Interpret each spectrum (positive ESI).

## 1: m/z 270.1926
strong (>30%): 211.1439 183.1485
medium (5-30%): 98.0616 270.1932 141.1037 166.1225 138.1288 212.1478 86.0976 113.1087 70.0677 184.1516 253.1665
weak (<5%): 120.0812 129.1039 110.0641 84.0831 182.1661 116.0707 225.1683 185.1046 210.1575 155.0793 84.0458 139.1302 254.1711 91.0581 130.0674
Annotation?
Main product ions: 166.1225 C10H16NO+, 141.1037 C7H13N2O+. Ion C12H24N5O2+, likely [M+H]+ of C12H23N5O2; structure open. Class: Carboxylic acids and derivatives. Confidence 0.97. Retention time: 49 s.
Chance of each structure for C12H23N5O2 [M+H]+: cyclo(L-Leu-Arg), CC(C)CC1NC(=O)C(CCCNC(=N)N)NC1=O, p=0.44; CCC(C)C1NC(=O)C(CCCNC(=N)N)NC1=O (in silico), p=0.07; other, p=0.49

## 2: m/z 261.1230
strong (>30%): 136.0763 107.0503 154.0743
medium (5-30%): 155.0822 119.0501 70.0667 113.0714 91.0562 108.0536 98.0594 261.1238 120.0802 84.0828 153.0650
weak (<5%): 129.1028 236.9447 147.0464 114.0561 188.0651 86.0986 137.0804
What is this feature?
Diagnostic: 136.0763 tyrosine immonium, 107.0503 hydroxybenzyl. Neutral formula C14H16N2O3 ([M+H]+); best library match cyclo(tyrosyl-prolyl), SMILES O=C1C(Cc2ccc(O)cc2)N=C(O)C2CCCN12. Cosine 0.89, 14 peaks. Retention time: 88 s.

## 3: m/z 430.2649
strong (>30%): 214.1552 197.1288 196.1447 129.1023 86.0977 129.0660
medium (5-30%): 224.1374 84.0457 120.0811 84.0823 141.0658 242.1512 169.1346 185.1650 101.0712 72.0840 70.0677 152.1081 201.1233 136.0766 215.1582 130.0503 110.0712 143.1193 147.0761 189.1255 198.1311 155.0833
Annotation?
Fragment formulas: 214.1552 C10H20N3O2+, 197.1288 C10H17N2O2+, 196.1447 C10H18N3O+, 129.1023 C6H13N2O+. Ion C19H36N5O6+, likely [M+H]+ of C19H35N5O6; structure open. Confidence 0.94. Retention time: 162 s.
Chance of each structure for C19H35N5O6 [M+H]+: CC(C)CC(NC(=O)C(N)CCC(N)=O)C(=O)NC(CC(C)C)C(=O)NCC(=O)O, p=0.15; other, p=0.85

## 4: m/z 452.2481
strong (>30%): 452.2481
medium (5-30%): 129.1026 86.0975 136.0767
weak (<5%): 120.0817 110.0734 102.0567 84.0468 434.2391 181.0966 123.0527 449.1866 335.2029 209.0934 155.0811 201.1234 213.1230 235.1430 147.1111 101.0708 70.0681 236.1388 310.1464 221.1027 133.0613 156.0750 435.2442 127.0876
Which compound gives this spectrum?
Ion C19H35N5NaO6+, likely [M+Na]+ of C19H35N5O6; structure open. This ion alone may not settle the call. Confidence 0.91. Retention time: 164 s.

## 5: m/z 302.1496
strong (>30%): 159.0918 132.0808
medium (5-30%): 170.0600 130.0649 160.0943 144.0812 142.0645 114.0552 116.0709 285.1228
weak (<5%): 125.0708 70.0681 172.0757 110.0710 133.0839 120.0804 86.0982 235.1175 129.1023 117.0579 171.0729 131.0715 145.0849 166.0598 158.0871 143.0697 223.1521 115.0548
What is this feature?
Main product ions: 159.0918 C10H11N2+, 132.0808 C9H10N+. C16H19N3O3, [M+H]+: trp-pro or an isomer (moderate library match). NC(Cc1c[nH]c2ccccc12)C(=O)N1CCCC1C(=O)O. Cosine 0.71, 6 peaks. Retention time: 167 s.

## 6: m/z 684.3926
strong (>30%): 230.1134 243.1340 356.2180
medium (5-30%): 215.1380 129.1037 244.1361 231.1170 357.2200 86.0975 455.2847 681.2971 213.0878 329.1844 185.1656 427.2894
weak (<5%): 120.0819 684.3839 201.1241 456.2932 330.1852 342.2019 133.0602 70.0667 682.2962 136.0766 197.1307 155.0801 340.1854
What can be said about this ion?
Peaks explained: 427.2894 C16H39N6O7+, 243.1340 C11H19N2O4+, 213.0878 C9H13N2O4+, 185.1656 C10H21N2O+, 120.0819 C8H10N+, 86.0975 C5H12N+. Ion C31H54N7O10+, likely [M+H]+ of C31H53N7O10; structure open. Confidence 0.92. Retention time: 193 s.

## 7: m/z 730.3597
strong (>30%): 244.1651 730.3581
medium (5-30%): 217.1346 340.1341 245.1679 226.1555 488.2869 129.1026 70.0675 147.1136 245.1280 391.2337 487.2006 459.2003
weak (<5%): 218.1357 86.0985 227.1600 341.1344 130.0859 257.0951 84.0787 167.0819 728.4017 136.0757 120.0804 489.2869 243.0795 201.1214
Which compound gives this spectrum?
Ion C35H52N7O8S+, likely [M+H]+ of C35H51N7O8S; structure open. Class: Carboxylic acids and derivatives. Confidence 0.97. Retention time: 205 s.

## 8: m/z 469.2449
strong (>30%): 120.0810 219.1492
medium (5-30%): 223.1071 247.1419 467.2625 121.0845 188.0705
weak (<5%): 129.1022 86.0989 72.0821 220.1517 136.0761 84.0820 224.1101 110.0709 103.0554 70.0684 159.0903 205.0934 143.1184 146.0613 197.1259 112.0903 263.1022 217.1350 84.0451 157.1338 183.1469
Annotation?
Fragment formulas: 247.1419 C9H19N4O4+, 219.1492 C13H19N2O+, 120.0810 C8H10N+. Ion C25H33N4O5+, likely [M+H]+ of C25H32N4O5; structure open. Confidence 0.96. Retention time: 209 s.
Chance of each structure for C25H32N4O5 [M+H]+: CC(C)C(NC(=O)C(N)Cc1ccccc1)C(=O)NCC(=O)NC(Cc1ccccc1)C(=O)O (in silico), p=0.19; other, p=0.81

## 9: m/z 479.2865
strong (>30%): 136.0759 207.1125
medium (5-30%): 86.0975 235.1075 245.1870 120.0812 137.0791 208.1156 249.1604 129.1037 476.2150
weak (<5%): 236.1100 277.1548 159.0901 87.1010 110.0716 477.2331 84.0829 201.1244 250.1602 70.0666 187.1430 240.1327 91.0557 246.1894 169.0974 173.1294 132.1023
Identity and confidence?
Fragment formulas: 207.1125 C11H15N2O2+, 136.0759 C8H10NO+, 86.0975 C5H12N+. Ion C24H39N4O6+, likely [M+H]+ of C24H38N4O6; structure open. Confidence 0.92. Retention time: 211 s.

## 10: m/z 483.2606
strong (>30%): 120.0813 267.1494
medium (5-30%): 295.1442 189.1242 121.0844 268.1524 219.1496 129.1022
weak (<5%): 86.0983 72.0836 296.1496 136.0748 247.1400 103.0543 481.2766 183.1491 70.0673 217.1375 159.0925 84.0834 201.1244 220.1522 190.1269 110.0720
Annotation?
Fragment formulas: 295.1442 C18H19N2O2+, 267.1494 C17H19N2O+, 120.0813 C8H10N+. Ion C26H35N4O5+, likely [M+H]+ of C26H34N4O5; structure open. Confidence 0.94. Retention time: 221 s.
Chance of each structure for C26H34N4O5 [M+H]+: CC(NC(=O)C(NC(=O)C(Cc1ccccc1)NC(=O)C(N)Cc1ccccc1)C(C)C)C(=O)O (in silico), p=0.14; other, p=0.86

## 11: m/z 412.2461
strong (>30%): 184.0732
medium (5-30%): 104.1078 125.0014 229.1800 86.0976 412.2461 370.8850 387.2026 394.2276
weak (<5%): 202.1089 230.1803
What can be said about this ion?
Peaks explained: 229.1800 C13H25O3+, 104.1078 C5H14NO+, 86.0976 C5H12N+. lysophosphatidylcholine; LPC 10:0; C18H38NO7P; [M+H]+. Retention time: 279 s.

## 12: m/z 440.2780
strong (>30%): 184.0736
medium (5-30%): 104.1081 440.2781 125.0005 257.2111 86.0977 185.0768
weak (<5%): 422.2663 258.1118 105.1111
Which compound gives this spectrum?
Assigned ions: 257.2111 C15H29O3+, 125.0005 C2H6O4P+, 104.1081 C5H14NO+. Fragments are those of a lysophosphatidylcholine. Mass fits LPC 12:0, C20H42NO7P, as [M+H]+. Retention time: 314 s.

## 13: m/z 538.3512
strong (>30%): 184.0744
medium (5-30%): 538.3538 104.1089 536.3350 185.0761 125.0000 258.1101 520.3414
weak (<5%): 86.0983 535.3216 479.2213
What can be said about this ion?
Fragments: 520.3414 C26H51NO7P+, 258.1101 C8H21NO6P+, 125.0000 C2H6O4P+. Ion C26H53NO8P+, likely [M+H]+ of C26H52NO8P; structure open. Confidence 0.97. Retention time: 323 s.

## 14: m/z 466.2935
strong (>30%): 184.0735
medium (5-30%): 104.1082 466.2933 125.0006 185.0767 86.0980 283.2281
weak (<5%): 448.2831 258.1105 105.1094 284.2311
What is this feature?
Fragments: 283.2281 C17H31O3+, 125.0006 C2H6O4P+, 104.1082 C5H14NO+. lysophosphatidylcholine; LPC 14:1; C22H44NO7P; [M+H]+. Retention time: 327 s.

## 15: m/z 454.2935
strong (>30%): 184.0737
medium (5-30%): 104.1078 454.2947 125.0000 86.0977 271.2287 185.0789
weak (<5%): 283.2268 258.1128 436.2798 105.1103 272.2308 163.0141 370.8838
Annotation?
Lipid: LPC 13:0 (C21H44NO7P, [M+H]+). Retention time: 332 s.

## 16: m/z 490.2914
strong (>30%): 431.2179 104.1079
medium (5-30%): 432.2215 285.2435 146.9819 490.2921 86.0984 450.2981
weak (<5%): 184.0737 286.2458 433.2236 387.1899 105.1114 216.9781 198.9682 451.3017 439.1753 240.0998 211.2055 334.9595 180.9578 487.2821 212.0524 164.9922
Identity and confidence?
The precursor loses C3H9N (trimethylamine) to 431.2179. Diagnostic: 104.1079 choline. Tentative: LPC 14:0 (C22H46NO7P, [M+Na]+). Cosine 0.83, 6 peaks. Retention time: 350 s.

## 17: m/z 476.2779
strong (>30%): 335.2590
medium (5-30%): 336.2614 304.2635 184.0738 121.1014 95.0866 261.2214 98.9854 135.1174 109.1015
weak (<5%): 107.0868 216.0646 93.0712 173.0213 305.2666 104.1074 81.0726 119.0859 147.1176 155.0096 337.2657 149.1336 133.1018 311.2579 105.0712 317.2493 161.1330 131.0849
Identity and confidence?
Fragment formulas: 335.2590 C21H35O3+, 304.2635 C20H34NO+. The ion is C23H43NO7P+. Confidence 1.00. Retention time: 353 s.

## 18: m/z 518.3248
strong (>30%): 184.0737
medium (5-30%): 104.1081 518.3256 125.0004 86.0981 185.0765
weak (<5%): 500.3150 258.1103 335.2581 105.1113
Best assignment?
Fragment formulas: 125.0004 C2H6O4P+, 104.1081 C5H14NO+. LPC 18:3, C26H48NO7P, [M+H]+; lysophosphatidylcholine by its class-specific fragments. Retention time: 357 s.

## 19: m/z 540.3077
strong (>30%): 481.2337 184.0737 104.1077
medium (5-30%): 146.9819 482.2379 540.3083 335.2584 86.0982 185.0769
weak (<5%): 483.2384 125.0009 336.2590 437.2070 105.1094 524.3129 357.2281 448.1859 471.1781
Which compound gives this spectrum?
Assigned ions: 481.2337 C23H39NaO7P+, 146.9819 C2H5NaO4P+, 104.1077 C5H14NO+. [M+Na]+ of LPC 18:3, C26H48NO7P. Confidence 0.91. Retention time: 357 s.

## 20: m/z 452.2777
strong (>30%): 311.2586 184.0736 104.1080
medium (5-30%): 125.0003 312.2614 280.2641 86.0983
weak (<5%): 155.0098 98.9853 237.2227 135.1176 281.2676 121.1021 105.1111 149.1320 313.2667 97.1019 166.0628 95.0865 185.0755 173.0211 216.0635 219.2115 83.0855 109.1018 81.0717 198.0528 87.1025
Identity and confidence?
Fragment formulas: 311.2586 C19H35O3+, 125.0003 C2H6O4P+, 104.1080 C5H14NO+. The ion is C21H43NO7P+. Class: Glycerophospholipids. Confidence 1.00. Retention time: 358 s.

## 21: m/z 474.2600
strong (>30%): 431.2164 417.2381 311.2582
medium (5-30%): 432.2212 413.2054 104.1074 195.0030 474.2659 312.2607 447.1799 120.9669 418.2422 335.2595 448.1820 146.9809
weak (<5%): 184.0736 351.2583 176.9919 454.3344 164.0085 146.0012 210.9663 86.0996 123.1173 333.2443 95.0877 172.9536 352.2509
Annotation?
Main product ions: 431.2164 C19H37NaO7P+, 417.2381 C19H39NaO6P+. Ion C21H42NNaO7P+, likely [M+Na]+ of C21H42NO7P; structure open. Confidence 0.95. Retention time: 359 s.

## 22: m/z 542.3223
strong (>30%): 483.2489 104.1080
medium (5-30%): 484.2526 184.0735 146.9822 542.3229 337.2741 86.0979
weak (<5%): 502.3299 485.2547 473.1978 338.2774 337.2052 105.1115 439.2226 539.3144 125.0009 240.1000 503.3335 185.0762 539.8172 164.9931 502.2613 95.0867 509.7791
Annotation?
Fragment formulas: 483.2489 C23H41NaO7P+, 146.9822 C2H5NaO4P+, 104.1080 C5H14NO+. Ion C26H50NNaO7P+, likely [M+Na]+ of C26H50NO7P; structure open. Confidence 0.99. Retention time: 374 s.

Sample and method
Organism listed for the study: Mus musculus
Instrument: impact
Preparation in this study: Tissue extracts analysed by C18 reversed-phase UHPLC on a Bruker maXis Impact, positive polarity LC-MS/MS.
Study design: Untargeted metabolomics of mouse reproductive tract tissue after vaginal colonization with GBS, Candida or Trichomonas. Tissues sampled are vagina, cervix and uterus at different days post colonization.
Method: C18 RP-UHPLC positive maXis Impact
MassIVE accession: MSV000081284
